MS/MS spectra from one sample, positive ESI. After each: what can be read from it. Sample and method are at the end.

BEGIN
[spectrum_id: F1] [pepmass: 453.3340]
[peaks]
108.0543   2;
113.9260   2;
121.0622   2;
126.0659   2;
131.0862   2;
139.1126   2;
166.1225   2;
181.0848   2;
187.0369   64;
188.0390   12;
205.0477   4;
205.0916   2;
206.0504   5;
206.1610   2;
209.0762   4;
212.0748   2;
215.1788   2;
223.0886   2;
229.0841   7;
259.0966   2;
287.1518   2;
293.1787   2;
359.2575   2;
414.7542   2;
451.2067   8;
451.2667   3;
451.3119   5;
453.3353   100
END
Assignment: No confident match or formula. tR 12.6 min.

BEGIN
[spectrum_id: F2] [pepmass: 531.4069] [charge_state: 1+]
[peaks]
77.0044   4 <C2H5OS+>;
83.0844   9 <C6H11+>;
85.1021   7 <C6H13+>;
97.1001   10 <C7H13+>;
99.1176   16 <C7H15+>;
105.0002   100 <C3H5O2S+>;
111.1176   10 <C8H15+>;
119.0844   8 <C9H11+>;
123.0099   11 <C3H7O3S+>;
159.0147   5;
169.1943   11 <C12H25+>;
181.0854   4;
241.2168   5 <C15H29O2+>;
250.2544   8;
262.2547   45;
263.2460   6;
273.1881   15 <C15H29O2S+>;
274.1900   6;
280.2633   5;
291.1985   16 <C15H31O3S+>;
303.1938   4;
345.2067   25;
346.2168   10;
347.2071   5;
516.4830   6;
529.4092   5;
529.4630   24;
531.4089   59 <C30H59O5S+ (precursor)>
END
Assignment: C30H59O5S+; most likely C30H58O5S as [M+H]+. No structure assigned. Class: Carboxylic acids and derivatives. (p = 0.90). tR 12.5 min.
Candidates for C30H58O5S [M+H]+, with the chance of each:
Didodecyl 3,3'-sulphinylbispropionate, CCCCCCCCCCCCOC(=O)CC[S+]([O-])CCC(=O)OCCCCCCCCCCCC, p=0.18
CCCCCCCCCCCCOC(=O)CCSCCC(=O)OCCCCCCC(O)CCCCC, p=0.03
something else, p=0.79

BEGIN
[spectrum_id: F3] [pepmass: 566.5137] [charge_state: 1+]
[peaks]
83.0846   3;
95.0857   5 <C7H11+>;
97.1013   4;
247.2411   4 <C18H31+>;
259.2411   14 <C19H31+>;
260.2437   4;
264.2664   4;
272.2587   12 <C16H34NO2+>;
276.2687   92 <C19H34N+>;
277.2687   22;
281.2946   12;
282.2788   67 <C18H36NO+>;
283.2812   14;
294.2795   13 <C19H36NO+>;
299.3041   13;
309.3295   13;
310.2763   6;
310.3113   62 <C20H40NO+>;
311.3134   19;
327.3397   12;
350.3073   5 <C22H40NO2+>;
368.3148   15 <C22H42NO3+ (C13H26O lost)>;
518.4948   7 <C34H64NO2+ (CH4O2 lost)>;
530.4949   41 <C35H64NO2+ (2 H2O lost)>;
531.4962   17;
548.5042   100 <C35H66NO3+ (H2O lost)>;
549.5068   48;
550.5137   9
END
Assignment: C35H68NO4+; most likely C35H67NO4 as [M+H]+. No structure assigned. (p = 0.99). tR 12.8 min.

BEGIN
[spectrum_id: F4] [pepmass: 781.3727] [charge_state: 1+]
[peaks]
267.0661   7 <C16H11O4+>;
273.1892   5;
346.0237   9;
347.2614   10;
367.2083   5 <C18H32NaO6+>;
373.1547   5 <C26H22NaO+>;
388.1653   10;
404.1863   6;
659.5287   10;
669.2766   8;
670.2507   6;
671.2668   15;
672.2661   5;
684.3062   6;
693.9912   8;
695.2981   10;
697.2770   44 <C42H42NaO8+ (C6H12 lost)>;
698.2866   16 <C42H43NaO8+•>;
699.2905   8;
712.2289   6;
712.3009   98 <C43H45NaO8+•>;
713.3035   58 <C43H46NaO8+ (C5H8 lost)>;
714.3060   21;
778.5789   49;
779.4105   5;
779.4615   6;
779.5848   19;
781.3706   100 <C48H54NaO8+ (precursor)>
END
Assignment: C48H54NaO8+; most likely C48H54O8 as [M+Na]+. No structure assigned. (p = 0.90). tR 12.6 min.
Candidates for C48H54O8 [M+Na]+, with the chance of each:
Marshdimerin, C=CC(C)(C)Oc1c2c(c(Oc3c4c(c(C(C)(C)C=C)c5oc(=O)c(C(C)(C)C=C)cc35)OC(C)(C)C=C4)c3oc(=O)c(C(C)(C)C=C)cc13)OC(C)(C)C=C2, p=0.23
C=CC(C)(C)c1cc2c3c4c(c(C(C)(C)C=C)c2oc1=O)OC(C)(C)C1Oc2c5c(c(C(C)(C)C=C)c6oc(=O)c(C(C)(C)C=C)cc26)OC(C)(C)C(O3)C5C41, p=0.03
something else, p=0.74

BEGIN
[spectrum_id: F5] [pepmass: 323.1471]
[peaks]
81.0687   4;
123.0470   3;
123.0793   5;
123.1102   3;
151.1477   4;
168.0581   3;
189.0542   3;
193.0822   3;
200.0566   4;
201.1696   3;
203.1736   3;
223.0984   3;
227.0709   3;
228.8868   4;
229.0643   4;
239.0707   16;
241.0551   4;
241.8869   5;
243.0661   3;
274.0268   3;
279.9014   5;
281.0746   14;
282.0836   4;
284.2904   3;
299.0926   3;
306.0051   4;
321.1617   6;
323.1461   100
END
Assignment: Unassigned. tR 12.6 min.

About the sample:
Organism or sample type: Citrus sinensis
Acquired on: maXis 4G
Preparation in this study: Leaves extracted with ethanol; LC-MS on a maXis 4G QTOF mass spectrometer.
Extract: ethanol
Material: leaf
Method: maXis 4G LC-MS
Project: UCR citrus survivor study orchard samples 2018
